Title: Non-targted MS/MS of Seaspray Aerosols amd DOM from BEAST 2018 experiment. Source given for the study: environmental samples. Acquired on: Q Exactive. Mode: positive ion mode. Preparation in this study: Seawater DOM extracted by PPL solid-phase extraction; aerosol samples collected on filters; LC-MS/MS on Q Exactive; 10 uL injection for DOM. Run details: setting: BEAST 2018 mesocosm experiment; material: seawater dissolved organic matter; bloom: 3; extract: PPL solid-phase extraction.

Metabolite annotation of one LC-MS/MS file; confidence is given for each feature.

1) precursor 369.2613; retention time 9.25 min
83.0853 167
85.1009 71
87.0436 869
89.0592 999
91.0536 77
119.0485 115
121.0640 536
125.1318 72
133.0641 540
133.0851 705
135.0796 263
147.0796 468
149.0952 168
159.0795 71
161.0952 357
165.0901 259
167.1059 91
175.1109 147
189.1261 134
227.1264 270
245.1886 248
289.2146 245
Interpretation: C21H37O5+; most likely C21H36O5 as [M+H]+. No structure assigned.
Annotated peaks: 83.0853: C6H11+ | 85.1009: C6H13+ | 87.0436: C4H7O2+ | 91.0536: C7H7+ | 119.0485: C8H7O+ | 121.0640: C8H9O+ | 125.1318: C9H17+ | 133.0641: C9H9O+ | 135.0796: C9H11O+ | 147.0796: C10H11O+ | 149.0952: C10H13O+ | 159.0795: C11H11O+ | 161.0952: C11H13O+ | 165.0901: C10H13O2+ | 167.1059: C10H15O2+ | 175.1109: C12H15O+ | 189.1261: C13H17O+ | 227.1264: C12H19O4+ | 289.2146: C19H29O2+ loss of C2H8O3

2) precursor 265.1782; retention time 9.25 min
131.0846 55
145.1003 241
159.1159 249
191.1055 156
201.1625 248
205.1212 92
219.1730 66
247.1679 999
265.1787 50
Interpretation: C16H25O3+; most likely C16H24O3 as [M+H]+. No structure assigned.
Annotated peaks: 131.0846: C10H11+ | 145.1003: C11H13+ | 159.1159: C12H15+ | 191.1055: C12H15O2+ loss of C4H10O | 201.1625: C15H21+ loss of CH2O2 + H2O | 205.1212: C13H17O2+ loss of C3H8O | 219.1730: C15H23O+ loss of CH2O2 | 247.1679: C16H23O2+ loss of H2O | 265.1787: precursor

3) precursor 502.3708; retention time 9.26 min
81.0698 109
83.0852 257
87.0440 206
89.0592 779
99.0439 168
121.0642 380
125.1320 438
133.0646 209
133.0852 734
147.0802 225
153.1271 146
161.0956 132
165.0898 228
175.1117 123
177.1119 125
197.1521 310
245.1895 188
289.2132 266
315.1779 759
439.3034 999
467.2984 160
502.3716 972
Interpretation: C27H52NO7+; most likely C27H48O7 as [M+NH4]+. No structure assigned.
Annotated peaks: 81.0698: C6H9+ | 83.0852: C6H11+ | 87.0440: C4H7O2+ | 99.0439: C5H7O2+ | 121.0642: C8H9O+ | 125.1320: C9H17+ | 133.0646: C9H9O+ | 147.0802: C10H11O+ | 153.1271: C10H17O+ | 161.0956: C11H13O+ | 165.0898: C10H13O2+ | 197.1521: C12H21O2+ | 315.1779: C16H27O6+ | 439.3034: C25H43O6+ loss of C2H9NO | 502.3716: precursor

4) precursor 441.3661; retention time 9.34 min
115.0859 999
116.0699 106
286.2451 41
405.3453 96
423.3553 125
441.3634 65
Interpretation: C25H49N2O4+; most likely C25H48N2O4 as [M+H]+. No structure assigned.
Annotated peaks: 115.0859: C5H11N2O+ | 116.0699: C5H10NO2+ | 405.3453: C25H45N2O2+ loss of 2 H2O | 423.3553: C25H47N2O3+ loss of H2O | 441.3634: precursor

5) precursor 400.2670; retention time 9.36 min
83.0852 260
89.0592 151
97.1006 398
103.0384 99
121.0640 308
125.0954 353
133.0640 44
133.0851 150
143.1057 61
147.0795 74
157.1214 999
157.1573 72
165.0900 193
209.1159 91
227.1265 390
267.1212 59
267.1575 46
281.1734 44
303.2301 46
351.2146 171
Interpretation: C21H38NO6+; most likely C21H34O6 as [M+NH4]+. No structure assigned.
Annotated peaks: 83.0852: C6H11+ | 97.1006: C7H13+ | 103.0384: C4H7O3+ | 121.0640: C8H9O+ | 125.0954: C8H13O+ | 133.0640: C9H9O+ | 143.1057: C8H15O2+ | 147.0795: C10H11O+ | 157.1214: C9H17O2+ | 157.1573: C10H21O+ | 165.0900: C10H13O2+ | 209.1159: C12H17O3+ | 227.1265: C12H19O4+ | 267.1575: C15H23O4+ | 281.1734: C16H25O4+ | 303.2301: C20H31O2+ loss of CH7NO4 | 351.2146: C20H31O5+ loss of CH7NO

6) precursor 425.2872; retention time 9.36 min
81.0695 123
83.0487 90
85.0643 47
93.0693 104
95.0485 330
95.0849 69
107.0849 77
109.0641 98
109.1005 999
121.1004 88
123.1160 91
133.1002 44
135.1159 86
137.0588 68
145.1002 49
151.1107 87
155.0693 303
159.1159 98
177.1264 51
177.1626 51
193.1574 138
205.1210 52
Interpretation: The ion is C24H41O6+.
Annotated peaks: 81.0695: C6H9+ | 83.0487: C5H7O+ | 85.0643: C5H9O+ | 93.0693: C7H9+ | 95.0485: C6H7O+ | 95.0849: C7H11+ | 107.0849: C8H11+ | 109.0641: C7H9O+ | 109.1005: C8H13+ | 121.1004: C9H13+ | 123.1160: C9H15+ | 133.1002: C10H13+ | 135.1159: C10H15+ | 137.0588: C8H9O2+ | 145.1002: C11H13+ | 151.1107: C10H15O+ | 155.0693: C8H11O3+ | 159.1159: C12H15+ | 177.1264: C12H17O+ | 177.1626: C13H21+ | 193.1574: C13H21O+ | 205.1210: C13H17O2+

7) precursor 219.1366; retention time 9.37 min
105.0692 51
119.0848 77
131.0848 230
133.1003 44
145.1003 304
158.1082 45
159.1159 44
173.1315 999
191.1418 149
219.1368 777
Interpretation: The ion is C14H19O2+.
Annotated peaks: 105.0692: C8H9+ | 119.0848: C9H11+ | 131.0848: C10H11+ loss of C4H8O2 | 133.1003: C10H13+ loss of C4H6O2 | 145.1003: C11H13+ loss of C3H6O2 | 159.1159: C12H15+ loss of C2H4O2 | 173.1315: C13H17+ loss of CH2O2 | 191.1418: C13H19O+ loss of CO | 219.1368: precursor

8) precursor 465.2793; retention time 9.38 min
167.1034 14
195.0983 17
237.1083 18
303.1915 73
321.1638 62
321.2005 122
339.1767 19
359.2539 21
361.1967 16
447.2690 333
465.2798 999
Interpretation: C24H42NaO7+; most likely C24H42O7 as [M+Na]+. No structure assigned.
Annotated peaks: 167.1034: C8H16NaO2+ | 195.0983: C9H16NaO3+ | 237.1083: C11H18NaO4+ | 303.1915: C17H28NaO3+ | 321.2005: C17H30NaO4+ | 359.2539: C21H36NaO3+ | 361.1967: C19H30NaO5+ | 447.2690: C24H40NaO6+ loss of H2O | 465.2798: precursor
